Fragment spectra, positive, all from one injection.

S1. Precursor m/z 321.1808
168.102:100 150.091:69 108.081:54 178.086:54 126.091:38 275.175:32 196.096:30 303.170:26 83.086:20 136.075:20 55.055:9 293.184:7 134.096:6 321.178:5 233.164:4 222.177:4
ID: Fragments: 275.175 C16H23N2O2+, 178.086 C10H12NO2+, 168.102 C9H14NO2+, 150.091 C9H12NO+, 126.091 C7H12NO+, 108.081 C7H10N+. Ion C17H25N2O4+, likely [M+H]+ of C17H24N2O4; structure open. (p = 0.92). Retention time: 222 s.

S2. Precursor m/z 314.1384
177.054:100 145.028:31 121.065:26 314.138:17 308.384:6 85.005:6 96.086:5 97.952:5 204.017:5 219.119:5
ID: Assigned ions: 177.054 C10H9O3+, 145.028 C9H5O2+, 121.065 C8H9O+. Composition C18H20NO4+; not identified further. Class: Phenols. (p = 1.00). Retention time: 223 s.

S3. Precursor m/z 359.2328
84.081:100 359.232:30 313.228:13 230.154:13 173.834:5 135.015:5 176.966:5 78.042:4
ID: Fragments: 313.228 C20H29N2O+, 230.154 C15H20NO+, 84.081 C5H10N+. Composition C21H31N2O3+; not identified further. (p = 0.98). Retention time: 227 s.

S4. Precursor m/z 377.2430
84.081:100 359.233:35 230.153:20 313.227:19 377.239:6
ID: Main product ions: 359.233 C21H31N2O3+, 313.227 C20H29N2O+, 230.153 C15H20NO+, 84.081 C5H10N+. Tentative composition C21H33N2O4+. (p = 0.76). Retention time: 230 s.

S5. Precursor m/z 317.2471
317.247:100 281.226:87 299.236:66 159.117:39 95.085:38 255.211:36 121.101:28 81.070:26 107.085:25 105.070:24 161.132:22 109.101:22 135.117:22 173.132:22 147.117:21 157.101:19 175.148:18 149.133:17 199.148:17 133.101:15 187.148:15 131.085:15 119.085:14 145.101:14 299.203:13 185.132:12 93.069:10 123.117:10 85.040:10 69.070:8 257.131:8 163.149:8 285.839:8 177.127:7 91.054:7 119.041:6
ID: Fragment formulas: 299.236 C21H31O+, 281.226 C21H29+, 159.117 C12H15+, 95.085 C7H11+. Ion C21H33O2+, likely [M+H]+ of C21H32O2; structure open. Class: Steroids and steroid derivatives. (p = 0.92). Retention time: 231 s.
Ranked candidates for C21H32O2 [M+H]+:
- CC(=O)C1=CCC2C3CCC4CC(O)CCC4(C)C3CCC12C 0.30
- CC(=O)C1CC(=O)C2C3CCC4CCCCC4(C)C3CCC12C 0.04
- something else 0.66

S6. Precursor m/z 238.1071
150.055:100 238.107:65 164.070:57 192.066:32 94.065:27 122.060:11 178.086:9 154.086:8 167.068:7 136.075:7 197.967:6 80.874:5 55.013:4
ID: Peaks explained: 192.066 C10H10NO3+, 164.070 C9H10NO2+, 150.055 C8H8NO2+, 94.065 C6H8N+. Composition C12H16NO4+; not identified further. (p = 1.00). Retention time: 232 s.

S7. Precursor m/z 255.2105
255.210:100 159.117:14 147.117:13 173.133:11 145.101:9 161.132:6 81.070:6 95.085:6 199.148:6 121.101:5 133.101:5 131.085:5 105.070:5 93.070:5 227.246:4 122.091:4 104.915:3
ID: Main product ions: 173.133 C13H17+, 161.132 C12H17+, 159.117 C12H15+, 147.117 C11H15+, 145.101 C11H13+, 81.070 C6H9+. Composition C19H27+; not identified further. Class: Steroids and steroid derivatives. (p = 1.00). Retention time: 232 s.

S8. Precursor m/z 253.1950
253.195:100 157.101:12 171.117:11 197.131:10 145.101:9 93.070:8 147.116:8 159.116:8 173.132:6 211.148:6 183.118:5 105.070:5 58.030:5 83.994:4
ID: Composition C19H25+; not identified further. (p = 1.00). Retention time: 239 s.

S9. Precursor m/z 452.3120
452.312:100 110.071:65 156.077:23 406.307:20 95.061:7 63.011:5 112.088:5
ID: Fragments: 156.077 C6H10N3O2+, 110.071 C5H8N3+. Ion C24H42N3O5+, likely [M+H]+ of C24H41N3O5; structure open. Class: Carboxylic acids and derivatives. (p = 0.94). Retention time: 247 s.
Ranked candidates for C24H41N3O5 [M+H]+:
- O=C(O)CCCCCCCCCCCCCCCCC(=O)NC(Cc1cnc[nH]1)C(=O)O (in silico) 0.12
- O=C(CCCCCCCC1OC1CCCCCCCCO)NC(Cc1cnc[nH]1)C(=O)O (in silico) 0.04
- something else 0.84

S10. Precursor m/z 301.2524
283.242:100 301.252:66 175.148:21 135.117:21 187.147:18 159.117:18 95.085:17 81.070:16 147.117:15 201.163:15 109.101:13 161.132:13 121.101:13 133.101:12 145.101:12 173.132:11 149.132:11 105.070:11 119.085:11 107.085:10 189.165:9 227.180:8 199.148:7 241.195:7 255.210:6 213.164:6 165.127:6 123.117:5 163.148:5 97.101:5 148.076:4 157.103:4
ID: Assigned ions: 283.242 C21H31+, 175.148 C13H19+, 135.117 C10H15+. Composition C21H33O+; not identified further. Class: Steroids and steroid derivatives. (p = 1.00). Retention time: 256 s.

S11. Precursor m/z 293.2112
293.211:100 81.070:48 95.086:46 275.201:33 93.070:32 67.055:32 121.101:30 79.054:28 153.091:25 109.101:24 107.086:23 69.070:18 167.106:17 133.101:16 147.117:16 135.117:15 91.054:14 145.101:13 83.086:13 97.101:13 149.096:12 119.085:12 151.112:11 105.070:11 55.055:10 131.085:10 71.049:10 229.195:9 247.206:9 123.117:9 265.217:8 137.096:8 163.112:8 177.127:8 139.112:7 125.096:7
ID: Composition C18H29O3+; not identified further. Class: Fatty Acyls. (p = 1.00). Retention time: 258 s.

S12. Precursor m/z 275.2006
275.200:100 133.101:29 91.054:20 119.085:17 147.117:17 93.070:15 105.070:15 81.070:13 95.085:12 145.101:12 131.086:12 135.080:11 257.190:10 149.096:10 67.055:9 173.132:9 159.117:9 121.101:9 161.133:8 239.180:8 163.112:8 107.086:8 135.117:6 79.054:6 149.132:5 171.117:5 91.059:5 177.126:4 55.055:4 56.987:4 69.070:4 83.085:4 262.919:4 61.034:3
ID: Fragments: 133.101 C10H13+, 91.054 C7H7+. Composition C18H27O2+; not identified further. (p = 1.00). Retention time: 258 s.

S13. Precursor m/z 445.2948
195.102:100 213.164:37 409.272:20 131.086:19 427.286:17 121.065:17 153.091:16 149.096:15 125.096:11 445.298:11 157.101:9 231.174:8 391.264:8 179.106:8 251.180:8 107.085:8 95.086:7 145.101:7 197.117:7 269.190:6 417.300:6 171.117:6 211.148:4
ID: Composition C27H41O5+; not identified further. (p = 0.99). Retention time: 263 s.

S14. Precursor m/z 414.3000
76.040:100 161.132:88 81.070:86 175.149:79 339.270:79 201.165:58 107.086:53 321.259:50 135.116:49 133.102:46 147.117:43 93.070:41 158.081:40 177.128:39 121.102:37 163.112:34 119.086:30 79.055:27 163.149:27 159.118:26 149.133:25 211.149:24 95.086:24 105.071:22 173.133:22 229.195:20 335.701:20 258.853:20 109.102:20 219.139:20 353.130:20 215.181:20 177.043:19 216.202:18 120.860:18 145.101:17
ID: Fragment formulas: 175.149 C13H19+, 161.132 C12H17+, 81.070 C6H9+, 76.040 C2H6NO2+. Composition C26H40NO3+; not identified further. Class: Steroids and steroid derivatives. (p = 1.00). Retention time: 264 s.

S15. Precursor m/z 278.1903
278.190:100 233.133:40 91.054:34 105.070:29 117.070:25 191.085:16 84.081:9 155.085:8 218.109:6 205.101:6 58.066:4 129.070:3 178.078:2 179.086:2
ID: Losses: C2H7N (dimethylamine or ethylamine) to 233.133. Marker ions: 91.054 benzyl/tropylium. Putatively Amitriptyline (C20H23N, [M+H]+): CN(C)CCC=C1c2ccccc2CCc2ccccc21. Retention time: 266 s.

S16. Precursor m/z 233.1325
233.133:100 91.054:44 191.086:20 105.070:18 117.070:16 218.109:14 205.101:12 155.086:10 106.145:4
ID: Peaks explained: 191.086 C15H11+, 91.054 C7H7+. Composition C18H17+; not identified further. (p = 1.00). Retention time: 267 s.

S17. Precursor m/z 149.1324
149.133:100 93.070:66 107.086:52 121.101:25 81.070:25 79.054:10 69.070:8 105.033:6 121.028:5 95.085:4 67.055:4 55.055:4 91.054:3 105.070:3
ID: Assigned ions: 121.101 C9H13+, 107.086 C8H11+, 93.070 C7H9+, 81.070 C6H9+, 79.054 C6H7+, 69.070 C5H9+. Composition C11H17+; not identified further. (p = 1.00). Retention time: 268 s.

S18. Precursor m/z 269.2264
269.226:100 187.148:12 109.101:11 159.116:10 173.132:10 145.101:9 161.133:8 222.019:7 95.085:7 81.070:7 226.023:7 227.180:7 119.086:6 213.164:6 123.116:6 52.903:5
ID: Assigned ions: 187.148 C14H19+, 109.101 C8H13+. Composition C20H29+; not identified further. (p = 0.99). Retention time: 269 s.

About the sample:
Source given for the study: environmental samples
Instrument: Q Exactive
Study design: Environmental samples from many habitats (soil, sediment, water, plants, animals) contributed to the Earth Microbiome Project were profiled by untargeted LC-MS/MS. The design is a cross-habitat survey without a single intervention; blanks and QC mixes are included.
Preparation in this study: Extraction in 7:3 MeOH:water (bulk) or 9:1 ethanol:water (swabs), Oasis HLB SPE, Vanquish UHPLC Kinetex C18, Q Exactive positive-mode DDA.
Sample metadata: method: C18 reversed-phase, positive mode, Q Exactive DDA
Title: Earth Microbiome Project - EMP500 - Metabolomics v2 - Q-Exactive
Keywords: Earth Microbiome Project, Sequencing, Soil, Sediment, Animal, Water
